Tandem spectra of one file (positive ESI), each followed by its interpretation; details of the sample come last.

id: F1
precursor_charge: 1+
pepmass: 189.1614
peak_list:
- [76.0768, 78, "C3H10NO+"]
- [84.0810, 1000, "C5H10N+"]
- [85.0831, 56]
- [101.0203, 122]
- [102.0910, 48, "C5H12NO+ (loss of C4H9NO)"]
- [119.0312, 170]
- [129.0129, 80]
- [137.0387, 147]
- [144.1387, 231, "C8H18NO+ (loss of CH3NO)"]
- [147.0258, 134]
- [189.1621, 93, "precursor"]
Annotation: Ion formula C9H21N2O2+; adduct and structure open. RT 14 s.

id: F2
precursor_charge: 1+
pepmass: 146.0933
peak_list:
- [69.0314, 44]
- [84.0811, 226]
- [86.0604, 1000, "C4H8NO+ (loss of CH4N2O)"]
- [87.0636, 43]
- [98.0970, 329]
- [104.0703, 49, "C4H10NO2+ (loss of CH2N2)"]
- [128.0517, 41]
- [144.1013, 100]
Annotation: C5H12N3O2+; most likely C5H11N3O2 as [M+H]+. No structure assigned. Class: Carboxylic acids and derivatives. RT 23 s.
Candidates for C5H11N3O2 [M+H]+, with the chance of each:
  4-guanidinobutanoic acid, NC(N)=NCCCC(=O)O: 35%
  4-(hydrazinylmethylideneamino)butanoic acid, NN=CNCCCC(=O)O: 7%
  none of these: 58%

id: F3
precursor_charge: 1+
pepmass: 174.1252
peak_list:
- [69.0342, 84, "C4H5O+"]
- [70.0647, 61, "C4H8N+"]
- [71.0367, 43]
- [71.0607, 737, "C3H7N2+"]
- [72.0648, 47]
- [86.0604, 131, "C4H8NO+ (loss of C3H8N2O)"]
- [87.0448, 1000, "C4H7O2+ (loss of C3H9N3)"]
- [88.0863, 43, "C3H10N3+ (loss of C4H6O2)"]
- [97.0767, 157, "C5H9N2+ (loss of C2H7NO2)"]
- [103.0527, 41, "C3H7N2O2+ (loss of C4H9N)"]
- [104.0492, 52]
- [114.0580, 49]
- [114.0922, 46, "C6H12NO+ (loss of CH4N2O)"]
- [116.0714, 50, "C5H10NO2+ (loss of C2H6N2)"]
- [125.0715, 79, "C6H9N2O+ (loss of CH7NO)"]
- [130.0654, 193]
- [132.0451, 165]
- [143.0812, 69, "C6H11N2O2+ (loss of CH5N)"]
- [146.0588, 57]
- [157.0692, 49]
- [174.1255, 898, "precursor"]
Annotation: C7H16N3O2+; most likely C7H15N3O2 as [M+H]+. No structure assigned. Class: Carboxylic acids and derivatives. RT 24 s.

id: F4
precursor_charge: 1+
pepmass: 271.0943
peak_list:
- [84.0822, 51, "C5H10N+"]
- [85.0288, 58, "C4H5O2+"]
- [100.0763, 136, "C5H10NO+"]
- [110.0623, 45, "C6H8NO+"]
- [114.0676, 158]
- [115.0394, 42, "C5H7O3+"]
- [121.0640, 54, "C8H9O+"]
- [122.0245, 648, "C6H4NO2+"]
- [130.0505, 43, "C5H8NO3+"]
- [139.0516, 927, "C6H7N2O2+"]
- [140.0355, 1000, "C6H6NO3+"]
- [152.0731, 44, "C8H10NO2+"]
- [160.0993, 87]
- [164.0841, 52]
- [169.1362, 49]
- [180.0119, 78]
- [211.1102, 101]
- [259.0390, 87]
Annotation: C11H15N2O6+; most likely C11H14N2O6 as [M+H]+. No structure assigned. RT 26 s.
Candidates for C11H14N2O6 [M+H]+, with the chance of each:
  NC(=O)c1cccn(C2OC(CO)C(O)C2O)c1=O: 25%
  1 Beta-ribofuranosylpyridin-4-one 3-carboxamide, NC(=O)c1cn(C2OC(CO)C(O)C2O)ccc1=O: 7%
  none of these: 68%

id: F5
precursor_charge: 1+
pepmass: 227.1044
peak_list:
- [70.0658, 131, "C4H8N+"]
- [84.0439, 368, "C4H6NO+"]
- [84.0817, 101, "C5H10N+"]
- [86.0956, 51, "C5H12N+"]
- [95.0140, 112, "C5H3O2+"]
- [98.0594, 65, "C5H8NO+"]
- [103.0415, 47, "C4H7O3+"]
- [103.0553, 68, "C8H7+"]
- [107.0609, 61, "C6H7N2+"]
- [114.0649, 64]
- [116.0697, 239, "C5H10NO2+"]
- [120.0815, 355, "C8H10N+"]
- [121.0850, 73]
- [123.0717, 44]
- [125.0454, 51]
- [125.0703, 74, "C6H9N2O+"]
- [126.0929, 324, "C7H12NO+"]
- [131.0633, 61]
- [135.0924, 55, "C8H11N2+ (loss of C2H4O4)"]
- [138.0770, 53, "C4H12NO4+ (loss of C6H3N)"]
- [141.1046, 78, "C7H13N2O+ (loss of C3H2O3)"]
- [142.0888, 141, "C7H12NO2+ (loss of C3H3NO2)"]
- [143.1199, 62, "C7H15N2O+ (loss of C3O3)"]
- [145.0770, 50, "C9H9N2+ (loss of CH6O4)"]
- [147.0920, 43, "C9H11N2+ (loss of CH4O4)"]
- [150.1028, 102]
- [151.0412, 1000, "C8H7O3+ (loss of C2H8N2O)"]
- [151.0865, 49, "C8H11N2O+ (loss of C2H4O3)"]
- [151.1098, 62]
- [152.0449, 100]
- [163.0852, 68]
- [167.0598, 61]
- [174.9859, 43]
- [181.0966, 54, "C9H13N2O2+ (loss of CH2O2)"]
- [184.9727, 52]
- [209.0954, 58, "C10H13N2O3+ (loss of H2O)"]
Annotation: C10H15N2O4+; most likely C10H14N2O4 as [M+H]+. No structure assigned. RT 36 s.

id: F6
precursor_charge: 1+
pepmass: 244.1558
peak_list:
- [84.0461, 60, "C4H6NO+"]
- [84.0805, 59, "C5H10N+"]
- [84.9584, 44]
- [85.0288, 1000, "C4H5O2+"]
- [101.0584, 42]
- [118.0654, 147, "C8H8N+"]
- [134.0622, 85, "C8H8NO+"]
- [142.0657, 45, "C10H8N+"]
- [144.0832, 112, "C10H10N+"]
- [144.1053, 54]
- [146.0615, 254, "C9H8NO+ (loss of C3H14O3)"]
- [151.0431, 101]
- [170.0626, 81]
- [172.0654, 55]
- [182.0802, 41]
- [185.0814, 103, "C9H13O4+ (loss of C3H9N)"]
- [188.0714, 125]
- [190.0769, 52]
- [212.0890, 45]
Annotation: Ion formula C12H22NO4+; adduct and structure open. Class: Fatty Acyls. RT 65 s.

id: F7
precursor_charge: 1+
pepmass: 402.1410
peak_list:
- [123.0457, 128, "C7H7O2+"]
- [131.0500, 136, "C9H7O+"]
- [141.0197, 49, "C6H5O4+"]
- [147.0463, 122, "C9H7O2+"]
- [149.0610, 1000, "C9H9O2+"]
- [150.0638, 125]
- [163.0757, 92, "C10H11O2+"]
- [191.0713, 187, "C11H11O3+"]
- [199.0311, 49]
- [209.0827, 550, "C11H13O4+"]
- [210.0851, 42]
- [255.1037, 43, "C16H15O3+"]
- [275.0458, 41]
- [317.0663, 162, "C16H13O7+ (loss of CH11NO3)"]
Annotation: C17H24NO10+; most likely C17H20O10 as [M+NH4]+. No structure assigned. RT 131 s.
Candidates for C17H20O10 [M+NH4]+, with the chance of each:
  O=C1CCC(Cc2ccc(O)c(OC3OC(C(=O)O)C(O)C(O)C3O)c2)O1: 18%
  O=C1CCC(Cc2ccc(OC3OC(C(=O)O)C(O)C(O)C3O)c(O)c2)O1: 10%
  none of these: 72%

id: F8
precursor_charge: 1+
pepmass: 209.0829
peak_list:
- [77.0402, 47, "C6H5+"]
- [92.0266, 62]
- [98.9764, 50]
- [103.0551, 298, "C8H7+"]
- [105.0456, 68]
- [105.0711, 65, "C8H9+"]
- [116.9918, 45]
- [117.0713, 48, "C9H9+ (loss of C2H4O4)"]
- [123.0447, 234, "C7H7O2+ (loss of C4H6O2)"]
- [125.0613, 57, "C7H9O2+ (loss of C4H4O2)"]
- [131.0493, 295, "C9H7O+ (loss of C2H6O3)"]
- [132.0804, 42]
- [135.0457, 1000, "C8H7O2+ (loss of C3H6O2)"]
- [136.0474, 62]
- [138.9654, 88]
- [144.0464, 44]
- [147.0852, 44]
- [149.0618, 186, "C9H9O2+ (loss of C2H4O2)"]
- [156.9745, 61]
- [174.9858, 339]
- [176.9866, 42]
- [184.9692, 42]
Annotation: Ion formula C11H13O4+; adduct and structure open. RT 147 s.

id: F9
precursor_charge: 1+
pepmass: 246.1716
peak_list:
- [81.0703, 70, "C6H9+"]
- [83.0602, 74]
- [84.0447, 375, "C4H6NO+"]
- [84.9599, 70]
- [85.0492, 43]
- [91.0545, 76, "C7H7+"]
- [95.0876, 64, "C7H11+"]
- [101.0716, 44]
- [105.0719, 59, "C8H9+"]
- [107.0861, 57, "C8H11+"]
- [109.0661, 125, "C7H9O+"]
- [109.1002, 52]
- [116.1086, 43, "C6H14NO+"]
- [120.0819, 41, "C8H10N+"]
- [129.0678, 80]
- [130.0512, 1000, "C5H8NO3+"]
- [133.1017, 62, "C10H13+"]
- [144.9932, 45]
- [147.0798, 180]
- [180.1411, 198, "C11H18NO+ (loss of CH6O3)"]
- [192.1402, 124, "C12H18NO+ (loss of 3 H2O)"]
- [198.1496, 101, "C11H20NO2+ (loss of CH4O2)"]
- [210.1520, 91, "C12H20NO2+ (loss of 2 H2O)"]
Annotation: Ion formula C12H24NO4+; adduct and structure open. RT 158 s.

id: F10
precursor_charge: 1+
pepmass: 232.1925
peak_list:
- [70.0673, 43, "C4H8N+"]
- [81.0704, 86, "C6H9+"]
- [84.9599, 75]
- [91.0535, 46, "C7H7+"]
- [95.0871, 107, "C7H11+"]
- [109.1048, 50]
- [115.0531, 46]
- [119.0844, 51]
- [133.0653, 45]
- [161.1333, 41, "C12H17+ (loss of H9NO3)"]
- [168.1758, 80, "C11H22N+ (loss of CH2O2 + H2O)"]
- [176.9380, 42]
- [191.0844, 69]
- [196.1720, 1000, "C12H22NO+ (loss of 2 H2O)"]
- [197.1745, 49]
- [214.1817, 168, "C12H24NO2+ (loss of H2O)"]
Annotation: C12H26NO3+; most likely C12H25NO3 as [M+H]+. No structure assigned. RT 188 s.

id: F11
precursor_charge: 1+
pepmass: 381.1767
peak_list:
- [81.0694, 49, "C6H9+"]
- [99.0806, 43, "C6H11O+"]
- [107.0862, 59, "C8H11+"]
- [109.1020, 176, "C8H13+"]
- [123.1186, 98, "C9H15+"]
- [133.1025, 237, "C10H13+"]
- [141.0192, 246, "C6H5O4+"]
- [141.1288, 854, "C9H17O+"]
- [142.1316, 79]
- [151.1132, 263, "C10H15O+"]
- [169.1238, 1000, "C10H17O2+"]
- [170.1279, 93]
- [187.1342, 98, "C10H19O3+"]
- [207.1025, 42, "C12H15O3+"]
Annotation: C16H29O10+; most likely C16H28O10 as [M+H]+. No structure assigned. RT 193 s.

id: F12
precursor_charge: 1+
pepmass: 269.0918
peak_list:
- [84.0461, 54, "C4H6NO+"]
- [84.0824, 57, "C5H10N+"]
- [85.0287, 597, "C4H5O2+"]
- [87.0449, 85, "C4H7O2+"]
- [95.0873, 65, "C7H11+"]
- [111.0813, 75, "C7H11O+"]
- [115.0546, 88, "C9H7+"]
- [116.0606, 54]
- [129.0930, 101]
- [130.0530, 97]
- [130.0871, 40]
- [131.0493, 119]
- [132.0546, 136]
- [133.1015, 44]
- [134.0980, 582, "C9H12N+"]
- [142.0647, 166]
- [161.0963, 59]
- [162.0923, 194, "C10H12NO+"]
- [170.0625, 1000, "C11H8NO+ (loss of C2H6NNaO2)"]
- [171.0642, 140]
- [179.0655, 43]
- [192.0390, 65]
- [213.1163, 131]
- [225.0504, 44]
- [267.1605, 178]
Annotation: Ion formula C13H14N2NaO3+; adduct and structure open. This ion alone may not settle the call. RT 199 s.

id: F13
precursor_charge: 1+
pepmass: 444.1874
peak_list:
- [137.0606, 1000, "C8H9O2+"]
- [138.0651, 91]
- [141.0195, 219, "C6H5O4+"]
- [159.0316, 55, "C6H7O5+"]
- [161.0616, 55, "C10H9O2+"]
- [165.0551, 58, "C9H9O3+"]
- [177.0930, 45, "C11H13O2+"]
- [189.0931, 152, "C12H13O2+"]
- [191.1082, 54, "C12H15O2+"]
- [205.1236, 41, "C13H17O2+"]
- [207.1035, 83, "C12H15O3+"]
- [215.1081, 133, "C14H15O2+"]
- [233.1190, 998, "C14H17O3+"]
- [234.1225, 157]
- [251.1306, 126, "C14H19O4+"]
Annotation: C20H30NO10+; most likely C20H26O10 as [M+NH4]+. No structure assigned. Class: Organooxygen compounds. RT 210 s.
Candidates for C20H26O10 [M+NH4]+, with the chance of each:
  delta-CEHC glucuronide, Cc1cc(OC2OC(C(=O)O)C(O)C(O)C2O)cc2c1OC(C)(CCC(=O)O)CC2: 13%
  none of these: 87%

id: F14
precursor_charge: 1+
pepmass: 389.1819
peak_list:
- [79.0552, 64, "C6H7+"]
- [81.0697, 44, "C6H9+"]
- [93.0699, 148, "C7H9+"]
- [95.0873, 40, "C7H11+"]
- [99.0818, 115, "C6H11O+"]
- [107.0854, 173, "C8H11+"]
- [109.1011, 52, "C8H13+"]
- [111.0468, 54]
- [121.1022, 87, "C9H13+"]
- [125.0607, 62, "C7H9O2+"]
- [133.1021, 58, "C10H13+"]
- [135.1181, 197, "C10H15+"]
- [149.1338, 1000, "C11H17+"]
- [150.1369, 83]
- [159.1181, 60, "C12H15+"]
- [167.1449, 238, "C11H19O+"]
- [177.1278, 155, "C12H17O+"]
- [195.1392, 189, "C12H19O2+"]
- [213.1518, 40, "C12H21O3+"]
- [389.1804, 115, "precursor"]
Annotation: Ion formula C18H29O9+; adduct and structure open. RT 216 s.

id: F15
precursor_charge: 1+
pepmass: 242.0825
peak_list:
- [98.9783, 48]
- [115.0547, 224, "C9H7+"]
- [142.0659, 203, "C10H8N+"]
- [151.0757, 65]
- [170.0614, 1000, "C11H8NO+ (loss of C3H4O2)"]
Annotation: C14H12NO3+; most likely C14H11NO3 as [M+H]+. No structure assigned. RT 222 s.

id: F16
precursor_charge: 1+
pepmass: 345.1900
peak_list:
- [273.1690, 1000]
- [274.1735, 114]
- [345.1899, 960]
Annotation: C15H30NaO7+; most likely C15H30O7 as [M+Na]+. No structure assigned. RT 228 s.
Candidates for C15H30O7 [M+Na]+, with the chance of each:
  CC(O)COC(C)COC(C)COC(C)COCCC(=O)O: 22%
  CC(O)COC(C)COC(C)COC(C)COC(C)C(=O)O (in silico): 12%
  CCCCOCCOCCOCCOCCOCCC(=O)O: 7%
  none of these: 59%

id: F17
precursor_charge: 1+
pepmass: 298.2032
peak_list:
- [85.0289, 1000, "C4H5O2+"]
- [86.0327, 74]
- [109.1023, 139, "C8H13+"]
- [119.0871, 43, "C9H11+"]
- [137.0959, 90, "C9H13O+"]
- [144.1007, 131]
- [157.0511, 197, "C7H9O4+"]
- [179.0734, 59]
- [221.0853, 53]
- [239.1282, 152, "C13H19O4+ (loss of C3H9N)"]
- [298.2031, 115, "precursor"]
Annotation: Ion formula C16H28NO4+; adduct and structure open. Class: Fatty Acyls. RT 229 s.

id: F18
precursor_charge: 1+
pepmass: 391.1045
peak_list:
- [105.0341, 65, "C7H5O+"]
- [137.0244, 730, "C7H5O3+"]
- [138.0277, 59]
- [215.0719, 1000, "C13H11O3+"]
- [216.0750, 144]
- [229.0878, 48, "C14H13O3+"]
Annotation: C19H19O9+; most likely C19H18O9 as [M+H]+. No structure assigned. Class: Organooxygen compounds. RT 235 s.

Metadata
Organism or sample type: Homo sapiens
MS platform: impact
Preparation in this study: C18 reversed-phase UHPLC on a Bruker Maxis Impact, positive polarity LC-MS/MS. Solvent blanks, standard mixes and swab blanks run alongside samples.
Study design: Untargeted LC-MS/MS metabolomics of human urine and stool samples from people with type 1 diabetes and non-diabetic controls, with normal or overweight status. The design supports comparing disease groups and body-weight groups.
Material: Urine
Method: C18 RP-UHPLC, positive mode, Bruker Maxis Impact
Clinical group: type 1 diabetes
Data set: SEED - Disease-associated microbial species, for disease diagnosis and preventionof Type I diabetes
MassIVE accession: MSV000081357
